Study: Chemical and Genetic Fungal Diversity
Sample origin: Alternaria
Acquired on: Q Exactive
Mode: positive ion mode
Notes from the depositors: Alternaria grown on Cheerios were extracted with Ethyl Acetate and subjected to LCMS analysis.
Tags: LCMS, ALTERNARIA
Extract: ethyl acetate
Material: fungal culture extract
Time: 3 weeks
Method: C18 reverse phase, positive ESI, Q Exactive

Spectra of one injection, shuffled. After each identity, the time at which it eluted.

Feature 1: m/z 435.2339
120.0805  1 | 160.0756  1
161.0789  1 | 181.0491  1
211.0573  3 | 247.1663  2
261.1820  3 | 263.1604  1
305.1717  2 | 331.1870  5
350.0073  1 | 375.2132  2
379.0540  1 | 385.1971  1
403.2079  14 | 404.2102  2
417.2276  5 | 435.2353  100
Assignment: Likely formula C22H36O7 ([M+Na]+, ion C22H36NaO7+). (p = 0.97). RT 3.7 min.
Peaks:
  435.2353: precursor
  403.2079: C21H32NaO6+
  375.2132: C20H32NaO5+
  331.1870: C18H28NaO4+
  305.1717: C16H26NaO4+
  263.1604: C14H24NaO3+
  261.1820: C15H26NaO2+
  247.1663: C14H24NaO2+
  211.0573: C8H12NaO5+
  181.0491: C9H9O4+

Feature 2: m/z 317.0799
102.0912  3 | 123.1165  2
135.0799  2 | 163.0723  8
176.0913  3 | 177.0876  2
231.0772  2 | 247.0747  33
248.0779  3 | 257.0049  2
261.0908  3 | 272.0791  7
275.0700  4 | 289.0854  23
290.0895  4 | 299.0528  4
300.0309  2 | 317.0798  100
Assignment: Composition C20H13O4+; not identified further. (p = 0.94). RT 3.4 min.
Peaks:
  317.0798: precursor
  289.0854: C19H13O3+
  275.0700: C18H11O3+
  261.0908: C18H13O2+
  247.0747: C17H11O2+

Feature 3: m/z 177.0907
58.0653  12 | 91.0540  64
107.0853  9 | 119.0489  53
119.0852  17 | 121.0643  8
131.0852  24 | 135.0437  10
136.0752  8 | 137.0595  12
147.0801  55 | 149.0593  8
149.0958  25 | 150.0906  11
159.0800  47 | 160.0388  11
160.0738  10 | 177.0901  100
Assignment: Composition C11H13O2+; not identified further. (p = 0.99). RT 3.3 min.
Peaks:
  177.0901: precursor
  159.0800: C11H11O+
  149.0958: C10H13O+
  149.0593: C9H9O2+
  147.0801: C10H11O+
  137.0595: C8H9O2+
  135.0437: C8H7O2+
  131.0852: C10H11+
  121.0643: C8H9O+
  119.0852: C9H11+
  119.0489: C8H7O+
  107.0853: C8H11+
  91.0540: C7H7+

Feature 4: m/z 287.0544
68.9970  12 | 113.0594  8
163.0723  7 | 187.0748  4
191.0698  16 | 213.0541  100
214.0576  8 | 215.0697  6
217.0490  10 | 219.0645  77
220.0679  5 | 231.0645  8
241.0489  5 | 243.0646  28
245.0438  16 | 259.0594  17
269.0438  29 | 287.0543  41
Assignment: Composition C15H11O6+; not identified further. (p = 1.00). RT 3.6 min.
Peaks:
  287.0543: precursor
  269.0438: C15H9O5+
  259.0594: C14H11O5+
  245.0438: C13H9O5+
  243.0646: C14H11O4+
  241.0489: C14H9O4+
  231.0645: C13H11O4+
  217.0490: C12H9O4+
  215.0697: C13H11O3+
  213.0541: C13H9O3+
  187.0748: C12H11O2+
  68.9970: C3HO2+

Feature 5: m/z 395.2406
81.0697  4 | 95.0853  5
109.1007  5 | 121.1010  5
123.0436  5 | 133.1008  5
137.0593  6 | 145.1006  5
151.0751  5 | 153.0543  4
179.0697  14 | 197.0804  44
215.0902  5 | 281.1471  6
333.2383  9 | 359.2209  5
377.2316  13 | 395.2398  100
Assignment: Ion formula probably C22H35O6+. (p = 0.61). RT 4.1 min.
Peaks:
  395.2398: precursor
  377.2316: C22H33O5+
  359.2209: C22H31O4+
  215.0902: C10H15O5+
  197.0804: C10H13O4+
  179.0697: C10H11O3+
  153.0543: C8H9O3+
  151.0751: C9H11O2+
  145.1006: C11H13+
  137.0593: C8H9O2+
  133.1008: C10H13+
  123.0436: C7H7O2+
  121.1010: C9H13+
  109.1007: C8H13+
  95.0853: C7H11+
  81.0697: C6H9+

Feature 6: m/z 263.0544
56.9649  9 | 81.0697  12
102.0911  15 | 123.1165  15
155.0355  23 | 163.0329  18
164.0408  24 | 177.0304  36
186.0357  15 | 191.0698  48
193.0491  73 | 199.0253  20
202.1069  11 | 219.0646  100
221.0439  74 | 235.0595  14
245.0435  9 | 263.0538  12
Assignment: Composition C13H11O6+; not identified further. (p = 0.99). RT 3.0 min.
Peaks:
  263.0538: precursor
  245.0435: C13H9O5+
  235.0595: C12H11O5+
  221.0439: C11H9O5+
  219.0646: C12H11O4+
  193.0491: C10H9O4+
  191.0698: C11H11O3+

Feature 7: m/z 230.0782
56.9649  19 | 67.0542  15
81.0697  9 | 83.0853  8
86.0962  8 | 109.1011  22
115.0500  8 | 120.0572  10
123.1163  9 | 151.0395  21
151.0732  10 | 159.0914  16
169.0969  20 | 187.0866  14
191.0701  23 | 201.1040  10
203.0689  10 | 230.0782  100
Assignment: Composition C11H13NNaO3+; not identified further. Another ion of the same compound would help confirm this. (p = 0.94). RT 2.9 min.
Peaks:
  230.0782: precursor
  191.0701: C11H11O3+
  151.0395: C8H7O3+
  120.0572: C8H8O+•
  109.1011: C8H13+
  83.0853: C6H11+
  81.0697: C6H9+
  67.0542: C5H7+

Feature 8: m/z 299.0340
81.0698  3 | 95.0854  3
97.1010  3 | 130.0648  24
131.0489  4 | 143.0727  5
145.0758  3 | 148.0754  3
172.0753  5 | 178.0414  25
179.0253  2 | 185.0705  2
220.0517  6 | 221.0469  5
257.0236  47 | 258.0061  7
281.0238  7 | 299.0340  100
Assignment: Composition C13H13Cl2N2O2+; not identified further. (p = 0.93). RT 1.8 min.
Peaks:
  299.0340: precursor
  281.0238: C13H11Cl2N2O+
  257.0236: C11H11Cl2N2O+
  221.0469: C11H10ClN2O+
  220.0517: C12H11ClNO+
  185.0705: C11H9N2O+
  179.0253: C10H8ClO+
  178.0414: C10H9ClN+
  172.0753: C11H10NO+
  148.0754: C9H10NO+
  145.0758: C9H9N2+
  143.0727: C10H9N+•
  131.0489: C9H7O+
  130.0648: C9H8N+
  95.0854: C7H11+
  81.0698: C6H9+

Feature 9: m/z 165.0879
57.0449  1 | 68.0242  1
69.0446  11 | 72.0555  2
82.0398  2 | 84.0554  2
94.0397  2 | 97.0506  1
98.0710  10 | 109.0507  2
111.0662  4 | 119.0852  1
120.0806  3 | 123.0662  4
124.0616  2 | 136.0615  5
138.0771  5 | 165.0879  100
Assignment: Composition C6H9N6+; not identified further. (p = 0.98). RT 3.0 min.
Peaks:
  165.0879: precursor
  138.0771: C5H8N5+
  136.0615: C5H6N5+
  123.0662: C5H7N4+
  111.0662: C4H7N4+
  109.0507: C4H5N4+
  98.0710: C4H8N3+
  94.0397: C4H4N3+
  84.0554: C3H6N3+
  82.0398: C3H4N3+
  69.0446: C3H5N2+
  57.0449: C2H5N2+

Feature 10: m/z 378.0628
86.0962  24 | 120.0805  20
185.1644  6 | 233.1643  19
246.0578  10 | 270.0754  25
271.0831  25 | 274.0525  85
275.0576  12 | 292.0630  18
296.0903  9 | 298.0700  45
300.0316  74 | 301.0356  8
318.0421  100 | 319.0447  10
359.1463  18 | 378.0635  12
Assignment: Ion formula probably C17H16NO7S+. (p = 0.56). RT 3.4 min.
Peaks:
  378.0635: precursor
  318.0421: C15H12NO5S+
  300.0316: C15H10NO4S+
  298.0700: C16H12NO5+
  296.0903: C17H14NO4+
  292.0630: C14H14NO4S+
  274.0525: C14H12NO3S+
  271.0831: C15H13NO4+•
  270.0754: C15H12NO4+
  246.0578: C13H12NO2S+
  120.0805: C8H10N+

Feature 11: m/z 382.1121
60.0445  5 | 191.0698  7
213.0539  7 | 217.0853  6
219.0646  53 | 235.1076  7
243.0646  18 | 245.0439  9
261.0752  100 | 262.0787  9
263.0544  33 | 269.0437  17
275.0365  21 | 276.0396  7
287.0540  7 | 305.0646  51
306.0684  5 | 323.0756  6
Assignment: Likely formula C17H16O9 ([M+NH4]+, ion C17H20NO9+). (p = 0.93). RT 3.6 min.
Peaks:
  323.0756: C15H15O8+
  305.0646: C15H13O7+
  287.0540: C15H11O6+
  269.0437: C15H9O5+
  263.0544: C13H11O6+
  261.0752: C14H13O5+
  245.0439: C13H9O5+
  243.0646: C14H11O4+
  219.0646: C12H11O4+
  217.0853: C13H13O3+
  213.0539: C13H9O3+
  191.0698: C11H11O3+

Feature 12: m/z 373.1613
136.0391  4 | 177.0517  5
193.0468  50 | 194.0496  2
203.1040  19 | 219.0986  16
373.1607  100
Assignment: Likely formula C19H26O6 ([M+Na]+, ion C19H26NaO6+). (p = 0.91). RT 3.8 min.
Peaks:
  373.1607: precursor
  219.0986: C11H16NaO3+
  203.1040: C11H16NaO2+
  193.0468: C8H10NaO4+
  177.0517: C8H10NaO3+

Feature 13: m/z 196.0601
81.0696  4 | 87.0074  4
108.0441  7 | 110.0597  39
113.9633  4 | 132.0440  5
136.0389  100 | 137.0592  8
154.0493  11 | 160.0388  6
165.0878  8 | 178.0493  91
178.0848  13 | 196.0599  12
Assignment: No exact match. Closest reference: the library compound, CC(CO)Nc1c(O)cccc1C(=O)O ([M+H]+ 212.0917), shifted by -16.0313 (-CH4). So [M+H]+ of C9H9NO4. The formula is firmer than the structure. RT 1.2 min.
Peaks:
  196.0599: precursor
  178.0493: C9H8NO3+
  160.0388: C9H6NO2+
  154.0493: C7H8NO3+
  136.0389: C7H6NO2+
  132.0440: C8H6NO+
  110.0597: C6H8NO+
  108.0441: C6H6NO+

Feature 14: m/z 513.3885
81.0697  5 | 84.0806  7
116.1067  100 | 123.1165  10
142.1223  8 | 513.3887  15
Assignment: Composition C28H53N2O6+; not identified further. (p = 0.99). RT 2.8 min.
Peaks:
  513.3887: precursor
  142.1223: C8H16NO+
  123.1165: C9H15+
  116.1067: C6H14NO+
  84.0806: C5H10N+
  81.0697: C6H9+

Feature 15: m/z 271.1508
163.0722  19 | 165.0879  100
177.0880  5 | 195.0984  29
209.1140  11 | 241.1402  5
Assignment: Composition C12H24NaO5+; not identified further. Another ion of the same compound would help confirm this. (p = 0.90). RT 3.3 min.
Peaks:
  241.1402: C11H22NaO4+
  209.1140: C10H18NaO3+
  195.0984: C9H16NaO3+
  165.0879: C8H14NaO2+

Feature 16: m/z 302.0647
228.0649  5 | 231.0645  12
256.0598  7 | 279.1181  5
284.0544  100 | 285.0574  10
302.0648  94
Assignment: Likely formula C15H11NO6 ([M+H]+, ion C15H12NO6+). (p = 0.99). RT 4.0 min.
Peaks:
  302.0648: precursor
  284.0544: C15H10NO5+
  256.0598: C14H10NO4+
  231.0645: C13H11O4+
  228.0649: C13H10NO3+

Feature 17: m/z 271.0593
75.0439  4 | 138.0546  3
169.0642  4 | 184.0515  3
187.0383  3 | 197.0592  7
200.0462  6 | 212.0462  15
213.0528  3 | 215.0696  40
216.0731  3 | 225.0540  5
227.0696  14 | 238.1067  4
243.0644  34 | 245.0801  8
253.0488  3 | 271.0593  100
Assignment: Composition C15H11O5+; not identified further. (p = 1.00). RT 4.1 min.
Peaks:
  271.0593: precursor
  253.0488: C15H9O4+
  243.0644: C14H11O4+
  227.0696: C14H11O3+
  225.0540: C14H9O3+
  215.0696: C13H11O3+
  212.0462: C13H8O3+•
  200.0462: C12H8O3+•
  197.0592: C13H9O2+
  187.0383: C11H7O3+
  169.0642: C12H9O+

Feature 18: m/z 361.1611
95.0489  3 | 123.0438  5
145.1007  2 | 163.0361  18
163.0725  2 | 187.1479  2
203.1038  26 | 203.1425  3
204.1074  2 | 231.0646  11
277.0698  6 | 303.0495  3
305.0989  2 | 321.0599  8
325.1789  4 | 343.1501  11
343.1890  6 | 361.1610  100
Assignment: Likely formula C18H26O6 ([M+Na]+, ion C18H26NaO6+). (p = 0.93). RT 3.8 min.
Peaks:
  361.1610: precursor
  343.1501: C18H24NaO5+
  305.0989: C14H18NaO6+
  203.1425: C14H19O+
  203.1038: C11H16NaO2+
  187.1479: C14H19+
  163.0725: C8H12NaO2+
  163.0361: C7H8NaO3+
  145.1007: C11H13+
  123.0438: C7H7O2+
  95.0489: C6H7O+

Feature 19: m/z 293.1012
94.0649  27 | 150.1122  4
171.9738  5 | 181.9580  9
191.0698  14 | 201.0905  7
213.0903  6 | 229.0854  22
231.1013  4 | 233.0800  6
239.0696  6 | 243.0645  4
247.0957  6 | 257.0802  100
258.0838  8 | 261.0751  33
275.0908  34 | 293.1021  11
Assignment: Likely formula C15H16O6 ([M+H]+, ion C15H17O6+). (p = 0.98). RT 2.9 min.
Chance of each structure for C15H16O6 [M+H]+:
  Altenuene, COc1cc(O)c2c(c1)C1=CC(O)C(O)CC1(C)OC2=O: 0.19
  none of these: 0.81
Peaks:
  293.1021: precursor
  275.0908: C15H15O5+
  261.0751: C14H13O5+
  257.0802: C15H13O4+
  247.0957: C14H15O4+
  243.0645: C14H11O4+
  239.0696: C15H11O3+
  233.0800: C13H13O4+
  231.1013: C14H15O3+
  229.0854: C14H13O3+
  213.0903: C14H13O2+
  201.0905: C13H13O2+
  191.0698: C11H11O3+

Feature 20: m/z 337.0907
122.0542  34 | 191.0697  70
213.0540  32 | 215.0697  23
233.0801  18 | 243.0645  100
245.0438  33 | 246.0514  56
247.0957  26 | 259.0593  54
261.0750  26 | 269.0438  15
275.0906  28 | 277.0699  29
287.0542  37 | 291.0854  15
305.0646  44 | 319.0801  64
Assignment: Composition C16H17O8+; not identified further. (p = 1.00). RT 2.9 min.
Peaks:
  319.0801: C16H15O7+
  305.0646: C15H13O7+
  291.0854: C15H15O6+
  287.0542: C15H11O6+
  277.0699: C14H13O6+
  275.0906: C15H15O5+
  269.0438: C15H9O5+
  261.0750: C14H13O5+
  259.0593: C14H11O5+
  247.0957: C14H15O4+
  246.0514: C13H10O5+•
  245.0438: C13H9O5+
  243.0645: C14H11O4+
  233.0801: C13H13O4+
  215.0697: C13H11O3+
  213.0540: C13H9O3+
  191.0697: C11H11O3+

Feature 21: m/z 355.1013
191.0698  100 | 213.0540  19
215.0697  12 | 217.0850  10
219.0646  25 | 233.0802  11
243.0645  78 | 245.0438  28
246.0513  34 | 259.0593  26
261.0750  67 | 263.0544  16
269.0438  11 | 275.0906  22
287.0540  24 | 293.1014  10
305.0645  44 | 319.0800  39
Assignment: Composition C16H19O9+; not identified further. (p = 1.00). RT 2.9 min.
Peaks:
  319.0800: C16H15O7+
  305.0645: C15H13O7+
  293.1014: C15H17O6+
  287.0540: C15H11O6+
  275.0906: C15H15O5+
  269.0438: C15H9O5+
  263.0544: C13H11O6+
  261.0750: C14H13O5+
  259.0593: C14H11O5+
  246.0513: C13H10O5+•
  245.0438: C13H9O5+
  243.0645: C14H11O4+
  233.0802: C13H13O4+
  219.0646: C12H11O4+
  217.0850: C13H13O3+
  215.0697: C13H11O3+
  213.0540: C13H9O3+
  191.0698: C11H11O3+
